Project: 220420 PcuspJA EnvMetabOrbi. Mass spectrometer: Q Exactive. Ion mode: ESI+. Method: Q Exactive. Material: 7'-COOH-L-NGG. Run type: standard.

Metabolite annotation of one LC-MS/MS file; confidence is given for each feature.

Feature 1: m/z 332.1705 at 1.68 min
(84.045,71) (C4H6NO+),
(95.049,55) (C6H7O+),
(98.060,57) (C5H8NO+),
(114.055,195) (C5H8NO2+),
(128.071,368) (C6H10NO2+),
(130.050,54) (C5H8NO3+),
(142.050,92) (C6H8NO3+),
(156.066,183) (C7H10NO3+),
(160.060,135) (C6H10NO4+),
(174.076,902) (C7H12NO4+),
(188.092,293) (C8H14NO4+),
(214.107,86) (C10H16NO4+),
(216.087,900) (C9H14NO5+),
(228.122,104),
(232.118,288) (C10H18NO5+),
(238.108,54) (C12H16NO4+),
(256.118,450) (C12H18NO5+),
(272.149,131) (C13H22NO5+),
(274.129,999) (C12H20NO6+),
(296.150,135) (C15H22NO5+),
(314.160,906) (C15H24NO6+),
(332.171,446) (C15H26NO7+ (precursor))
Assignment: Ion C15H26NO7+, likely [M+H]+ of C15H25NO7; structure open. Confidence 0.83.

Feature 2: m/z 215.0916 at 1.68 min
(79.054,78) (C6H7+),
(81.070,107) (C6H9+),
(83.049,57) (C5H7O+),
(91.054,47) (C7H7+),
(93.070,57) (C7H9+),
(97.065,167) (C6H9O+),
(105.070,397) (C8H9+),
(107.085,103) (C8H11+),
(109.065,707) (C7H9O+),
(121.065,183) (C8H9O+),
(123.081,170) (C8H11O+),
(123.100,55),
(127.076,429) (C7H11O2+),
(133.065,220) (C9H9O+),
(137.060,87) (C8H9O2+),
(139.075,432) (C8H11O2+),
(151.076,999) (C9H11O2+),
(161.060,76) (C10H9O2+),
(169.086,528) (C9H13O3+),
(179.070,680) (C10H11O3+),
(197.081,149) (C10H13O4+),
(215.091,210) (C10H15O5+ (precursor))
Assignment: Ion C10H15O5+, likely [M+H]+ of C10H14O5; structure open. Confidence 0.87.

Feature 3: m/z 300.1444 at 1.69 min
(83.049,56) (C5H7O+),
(84.045,494) (C4H6NO+),
(95.049,34),
(96.044,75) (C5H6NO+),
(97.029,31),
(102.055,55) (C4H8NO2+),
(109.065,44) (C7H9O+),
(111.081,37),
(114.055,999) (C5H8NO2+),
(125.096,55) (C8H13O+),
(130.050,47) (C5H8NO3+),
(132.066,32),
(135.081,73) (C9H11O+),
(142.050,539) (C6H8NO3+),
(151.099,52),
(152.107,43) (C9H14NO+),
(153.091,192) (C9H13O2+),
(160.061,997) (C6H10NO4+),
(222.113,33),
(242.102,34),
(282.134,193) (C14H20NO5+),
(300.145,216) (C14H22NO6+ (precursor))
Assignment: Ion C14H22NO6+, likely [M+H]+ of C14H21NO6; structure open. Class: Carboxylic acids and derivatives. Confidence 0.95.

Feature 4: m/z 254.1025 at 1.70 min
(85.029,315) (C4H5O2+),
(110.060,113) (C6H8NO+),
(124.076,829) (C7H10NO+),
(131.034,38) (C5H7O4+),
(236.091,28),
(254.103,999) (C12H16NO5+ (precursor))
Assignment: The ion is C12H16NO5+. Class: Carboxylic acids and derivatives. Confidence 0.99.

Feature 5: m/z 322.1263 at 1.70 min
(138.053,79) (C5H9NNaO2+),
(163.073,142) (C8H12NaO2+),
(164.032,31),
(182.043,186) (C6H9NNaO4+),
(276.120,40) (C13H19NNaO4+),
(304.116,999) (C14H19NNaO5+),
(304.151,52),
(322.126,476) (C14H21NNaO6+ (precursor))
Assignment: Ion C14H21NNaO6+, likely [M+Na]+ of C14H21NO6; structure open. Class: Carboxylic acids and derivatives. Confidence 0.94.

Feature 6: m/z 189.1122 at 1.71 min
(79.054,97) (C6H7+),
(81.070,343) (C6H9+),
(83.049,91) (C5H7O+),
(85.065,50) (C5H9O+),
(91.054,160) (C7H7+),
(93.070,857) (C7H9+),
(95.049,202) (C6H7O+),
(95.086,304) (C7H11+),
(97.065,999) (C6H9O+),
(99.080,60) (C6H11O+),
(107.086,267) (C8H11+),
(109.065,277) (C7H9O+),
(111.081,318) (C7H11O+),
(117.070,44) (C9H9+),
(123.081,353) (C8H11O+),
(125.096,290) (C8H13O+),
(127.076,135) (C7H11O2+),
(135.081,280) (C9H11O+),
(141.091,74) (C8H13O2+),
(143.026,44),
(153.091,251) (C9H13O2+),
(171.102,197) (C9H15O3+)
Assignment: The ion is C9H17O4+. Confidence 0.99.

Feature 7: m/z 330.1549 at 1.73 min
(84.045,330) (C4H6NO+),
(93.070,107) (C7H9+),
(95.049,61) (C6H7O+),
(95.086,108) (C7H11+),
(97.065,64) (C6H9O+),
(102.055,80) (C4H8NO2+),
(107.085,66) (C8H11+),
(114.055,398) (C5H8NO2+),
(119.086,159) (C9H11+),
(123.080,74) (C8H11O+),
(130.050,228) (C5H8NO3+),
(137.096,81),
(139.075,71) (C8H11O2+),
(142.050,314) (C6H8NO3+),
(147.081,117) (C10H11O+),
(148.061,231) (C5H10NO4+),
(151.076,105) (C9H11O2+),
(160.061,286) (C6H10NO4+),
(165.091,521) (C10H13O2+),
(183.101,96) (C10H15O3+),
(312.145,121) (C15H22NO6+),
(330.155,999) (C15H24NO7+ (precursor))
Assignment: Ion C15H24NO7+, likely [M+H]+ of C15H23NO7; structure open. Class: Carboxylic acids and derivatives. Confidence 0.92.

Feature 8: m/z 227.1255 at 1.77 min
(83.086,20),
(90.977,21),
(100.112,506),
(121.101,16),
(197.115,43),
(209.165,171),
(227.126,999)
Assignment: Unassigned.

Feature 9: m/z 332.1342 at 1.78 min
(79.054,170) (C6H7+),
(84.045,244) (C4H6NO+),
(97.065,306) (C6H9O+),
(99.044,99) (C5H7O2+),
(102.055,110) (C4H8NO2+),
(107.049,97) (C7H7O+),
(114.056,92) (C5H8NO2+),
(125.060,999) (C7H9O2+),
(130.050,243) (C5H8NO3+),
(142.050,87) (C6H8NO3+),
(148.061,224) (C5H10NO4+),
(160.061,91) (C6H10NO4+),
(167.070,164) (C9H11O3+),
(174.076,85) (C7H12NO4+),
(185.081,140) (C9H13O4+),
(190.086,127) (C11H12NO2+),
(208.097,229) (C11H14NO3+),
(216.087,111) (C9H14NO5+),
(236.092,88) (C12H14NO4+),
(272.113,375) (C12H18NO6+),
(274.129,92) (C12H20NO6+),
(314.160,102)
Assignment: The ion is C14H22NO8+. Class: Carboxylic acids and derivatives. Confidence 0.99.

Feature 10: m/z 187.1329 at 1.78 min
(79.055,232) (C6H7+),
(81.070,999) (C6H9+),
(85.065,81) (C5H9O+),
(91.054,169) (C7H7+),
(93.070,823) (C7H9+),
(95.049,74) (C6H7O+),
(95.086,250) (C7H11+),
(105.070,414) (C8H9+),
(107.086,525) (C8H11+),
(109.065,229) (C7H9O+),
(109.101,599) (C8H13+),
(111.081,86) (C7H11O+),
(121.101,812),
(123.080,108) (C8H11O+),
(123.117,210) (C9H15+),
(125.096,76) (C8H13O+),
(133.101,555) (C10H13+),
(139.112,310) (C9H15O+),
(151.076,81),
(151.112,646) (C10H15O+),
(163.941,85),
(169.123,214) (C10H17O2+)
Assignment: The ion is C10H19O3+. Confidence 1.00.

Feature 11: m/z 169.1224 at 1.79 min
(79.054,379) (C6H7+),
(81.070,916) (C6H9+),
(85.065,103) (C5H9O+),
(91.054,264) (C7H7+),
(93.070,999) (C7H9+),
(95.049,164) (C6H7O+),
(95.086,357) (C7H11+),
(100.112,138),
(105.070,527) (C8H9+),
(107.086,723) (C8H11+),
(109.065,649) (C7H9O+),
(109.101,555) (C8H13+),
(121.101,373),
(123.081,380) (C8H11O+),
(123.117,236) (C9H15+),
(125.107,205),
(128.020,120),
(133.101,520) (C10H13+),
(139.112,101) (C9H15O+),
(146.030,104),
(151.076,264),
(151.112,346) (C10H15O+)
Assignment: The ion is C10H17O2+. Confidence 1.00. Possibly an in-source product of 10.

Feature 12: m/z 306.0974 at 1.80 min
(85.029,627) (C4H5O2+),
(114.055,35),
(131.034,84) (C5H7O4+),
(142.050,31),
(148.076,38),
(160.061,128) (C6H10NO4+),
(176.071,999) (C10H10NO2+),
(274.129,59),
(306.098,786) (C15H16NO6+ (precursor))
Assignment: Level 4: C15H15NO6 | [M+H]+.

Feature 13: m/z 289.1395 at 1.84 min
(84.045,135) (C4H6NO+),
(90.977,41),
(97.065,50) (C6H9O+),
(114.055,161) (C5H8NO2+),
(125.060,90) (C7H9O2+),
(130.050,210) (C5H8NO3+),
(142.050,306) (C6H8NO3+),
(180.102,57) (C10H14NO2+),
(190.087,87) (C11H12NO2+),
(198.077,32),
(208.097,783) (C11H14NO3+),
(226.108,118) (C11H16NO4+),
(236.092,233) (C12H14NO4+),
(254.103,999) (C12H16NO5+),
(272.113,822) (C12H18NO6+)
Assignment: Ion C12H21N2O6+, likely [M+NH4]+ of C12H17NO6; structure open. Class: Carboxylic acids and derivatives. Confidence 0.99.

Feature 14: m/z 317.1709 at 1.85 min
(84.045,120) (C4H6NO+),
(95.049,102) (C6H7O+),
(96.053,71),
(109.065,36),
(114.055,149) (C5H8NO2+),
(125.060,56) (C7H9O2+),
(130.050,162) (C5H8NO3+),
(142.050,299) (C6H8NO3+),
(143.054,82),
(152.079,85),
(190.086,62) (C11H12NO2+),
(208.097,519) (C11H14NO3+),
(225.096,53),
(226.109,56) (C11H16NO4+),
(235.116,49),
(236.092,168) (C12H14NO4+),
(239.111,64),
(254.103,893) (C12H16NO5+),
(272.113,999) (C12H18NO6+),
(281.122,37),
(299.132,105),
(317.172,64) (C14H25N2O6+ (precursor))
Assignment: Tentative composition C14H25N2O6+. Confidence 0.70.

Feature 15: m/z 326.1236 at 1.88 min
(84.045,183) (C4H6NO+),
(85.029,414) (C4H5O2+),
(85.065,100) (C5H9O+),
(113.023,946) (C5H5O3+),
(114.055,200) (C5H8NO2+),
(130.050,199) (C5H8NO3+),
(133.065,105) (C9H9O+),
(142.050,290) (C6H8NO3+),
(150.092,35),
(151.076,220) (C9H11O2+),
(161.060,244) (C10H9O2+),
(167.070,145) (C9H11O3+),
(168.102,97) (C9H14NO2+),
(179.070,230) (C10H11O3+),
(196.097,465) (C10H14NO3+),
(214.108,999) (C10H16NO4+),
(216.102,50) (C13H14NO2+),
(234.113,100) (C13H16NO3+),
(262.107,39),
(280.118,69) (C14H18NO5+),
(308.113,49) (C15H18NO6+),
(326.124,288) (C15H20NO7+ (precursor))
Assignment: Ion C15H20NO7+, likely [M+H]+ of C15H19NO7; structure open. Confidence 0.86.

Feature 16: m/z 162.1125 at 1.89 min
(81.070,173) (C6H9+),
(85.065,243) (C5H9O+),
(97.065,118) (C6H9O+),
(109.065,202) (C7H9O+),
(115.075,571) (C6H11O2+),
(127.075,999) (C7H11O2+),
(145.086,127) (C7H13O3+)
Assignment: The ion is C7H16NO3+. Confidence 0.99.

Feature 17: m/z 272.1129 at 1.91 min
(79.054,62) (C6H7+),
(81.070,66) (C6H9+),
(84.045,261) (C4H6NO+),
(97.065,84) (C6H9O+),
(107.086,179) (C8H11+),
(114.055,190) (C5H8NO2+),
(125.060,142) (C7H9O2+),
(125.096,254) (C8H13O+),
(130.050,316) (C5H8NO3+),
(142.050,324) (C6H8NO3+),
(166.087,54) (C9H12NO2+),
(180.102,95) (C10H14NO2+),
(184.097,84) (C9H14NO3+),
(190.086,129) (C11H12NO2+),
(198.076,48) (C9H12NO4+),
(208.097,999) (C11H14NO3+),
(212.092,62) (C10H14NO4+),
(226.108,108) (C11H16NO4+),
(227.176,50),
(236.092,366) (C12H14NO4+),
(254.102,726) (C12H16NO5+),
(272.112,168) (C12H18NO6+ (precursor))
Assignment: The ion is C12H18NO6+. Class: Carboxylic acids and derivatives. Confidence 1.00. Possibly an in-source product of 14.

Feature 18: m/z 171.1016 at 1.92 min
(79.054,66) (C6H7+),
(81.070,104) (C6H9+),
(91.054,50) (C7H7+),
(93.070,167) (C7H9+),
(95.049,87) (C6H7O+),
(95.086,35),
(97.065,999) (C6H9O+),
(100.039,39),
(100.112,51),
(101.043,39),
(107.086,194) (C8H11+),
(109.065,130) (C7H9O+),
(111.081,72) (C7H11O+),
(123.080,86) (C8H11O+),
(125.096,78) (C8H13O+),
(127.075,30),
(135.081,130) (C9H11O+),
(153.091,78) (C9H13O2+)
Assignment: The ion is C9H15O3+. Confidence 1.00.

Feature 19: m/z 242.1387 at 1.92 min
(93.070,51) (C7H9+),
(95.086,999) (C7H11+),
(148.060,31),
(196.133,32),
(224.098,89),
(242.139,663) (C12H20NO4+ (precursor))
Assignment: The ion is C12H20NO4+. Class: Carboxylic acids and derivatives. Confidence 0.98.

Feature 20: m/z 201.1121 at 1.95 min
(79.054,107) (C6H7+),
(85.065,111) (C5H9O+),
(91.054,240) (C7H7+),
(93.070,379) (C7H9+),
(95.049,66) (C6H7O+),
(95.086,135) (C7H11+),
(97.029,87) (C5H5O2+),
(107.086,619) (C8H11+),
(109.101,129) (C8H13+),
(111.044,64) (C6H7O2+),
(119.086,999) (C9H11+),
(121.101,71),
(125.096,99) (C8H13O+),
(129.070,60) (C10H9+),
(135.081,147) (C9H11O+),
(137.096,276),
(147.081,770) (C10H11O+),
(153.091,118) (C9H13O2+),
(155.070,59) (C8H11O3+),
(165.091,699) (C10H13O2+),
(171.102,56) (C9H15O3+),
(183.102,187) (C10H15O3+)
Assignment: The ion is C10H17O4+. Confidence 1.00.

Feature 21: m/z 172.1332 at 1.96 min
(79.054,34) (C6H7+),
(81.070,132) (C6H9+),
(86.060,294) (C4H8NO+),
(93.070,46) (C7H9+),
(94.073,24),
(95.086,40) (C7H11+),
(97.065,83) (C6H9O+),
(98.068,144),
(107.086,55) (C8H11+),
(108.089,23),
(109.065,28) (C7H9O+),
(109.101,61) (C8H13+),
(119.086,92) (C9H11+),
(124.112,25) (C8H14N+),
(125.096,51) (C8H13O+),
(136.084,20),
(136.112,29) (C9H14N+),
(137.096,620),
(142.123,61) (C8H16NO+),
(154.123,295) (C9H16NO+),
(155.107,192) (C9H15O2+),
(172.133,999) (C9H18NO2+ (precursor))
Assignment: The ion is C9H18NO2+. Confidence 0.99.

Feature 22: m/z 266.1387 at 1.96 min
(81.070,28) (C6H9+),
(84.045,55) (C4H6NO+),
(85.029,37) (C4H5O2+),
(87.044,25) (C4H7O2+),
(93.070,14) (C7H9+),
(95.085,18) (C7H11+),
(111.080,13) (C7H11O+),
(114.055,96) (C5H8NO2+),
(119.086,15) (C9H11+),
(130.050,40) (C5H8NO3+),
(134.096,12) (C9H12N+),
(136.112,136) (C9H14N+),
(137.133,36) (C10H17+),
(142.050,146) (C6H8NO3+),
(162.092,13) (C10H12NO+),
(167.107,18) (C10H15O2+),
(185.118,28) (C10H17O3+),
(202.123,23) (C13H16NO+),
(203.129,22),
(220.133,71) (C13H18NO2+),
(248.129,34) (C14H18NO3+),
(266.139,999) (C14H20NO4+ (precursor))
Assignment: The ion is C14H20NO4+. Class: Carboxylic acids and derivatives. Confidence 0.98.

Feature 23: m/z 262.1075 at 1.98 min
(87.044,668) (C4H7O2+),
(176.071,733) (C10H10NO2+),
(262.108,999) (C14H16NO4+ (precursor))
Assignment: Ion C14H16NO4+, likely [M+H]+ of C14H15NO4; structure open. Confidence 0.90.
Candidates for C14H15NO4 [M+H]+, with the chance of each: 7% 1-(1,3-dioxolan-2-ylmethyl)-7-methoxyquinolin-2-one, COc1ccc2ccc(=O)n(CC3OCCO3)c2c1; 6% 4-(1-methyl-2-oxoquinolin-6-yl)oxybutanoic acid, Cn1c(=O)ccc2cc(OCCCC(=O)O)ccc21; 3% 1-(1,3-dioxolan-2-ylmethyl)-6-methoxyquinolin-2-one, COc1ccc2c(ccc(=O)n2CC2OCCO2)c1; 84% other

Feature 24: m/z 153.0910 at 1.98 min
(79.054,112) (C6H7+),
(81.070,70) (C6H9+),
(91.054,103) (C7H7+),
(93.070,95) (C7H9+),
(95.049,51) (C6H7O+),
(97.029,34),
(97.065,60) (C6H9O+),
(105.070,69) (C8H9+),
(107.086,999) (C8H11+),
(109.065,105) (C7H9O+),
(109.101,112) (C8H13+),
(123.081,89) (C8H11O+),
(125.096,210) (C8H13O+),
(135.080,94) (C9H11O+),
(153.091,404) (C9H13O2+ (precursor))
Assignment: The ion is C9H13O2+. Confidence 1.00.

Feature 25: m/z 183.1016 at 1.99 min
(79.054,88) (C6H7+),
(81.070,83) (C6H9+),
(91.054,227) (C7H7+),
(93.070,184) (C7H9+),
(95.086,143) (C7H11+),
(97.029,118) (C5H5O2+),
(97.065,78) (C6H9O+),
(105.070,72) (C8H9+),
(107.086,999) (C8H11+),
(109.065,86) (C7H9O+),
(109.101,555) (C8H13+),
(111.080,66) (C7H11O+),
(119.086,309) (C9H11+),
(121.065,99) (C8H9O+),
(123.080,77) (C8H11O+),
(125.096,271) (C8H13O+),
(135.081,80) (C9H11O+),
(137.096,565),
(147.081,193) (C10H11O+),
(153.091,94) (C9H13O2+),
(165.091,349) (C10H13O2+),
(183.102,163) (C10H15O3+ (precursor))
Assignment: The ion is C10H15O3+. Confidence 1.00. Co-elutes with 20, which gives this ion as a fragment: possibly formed in the source.
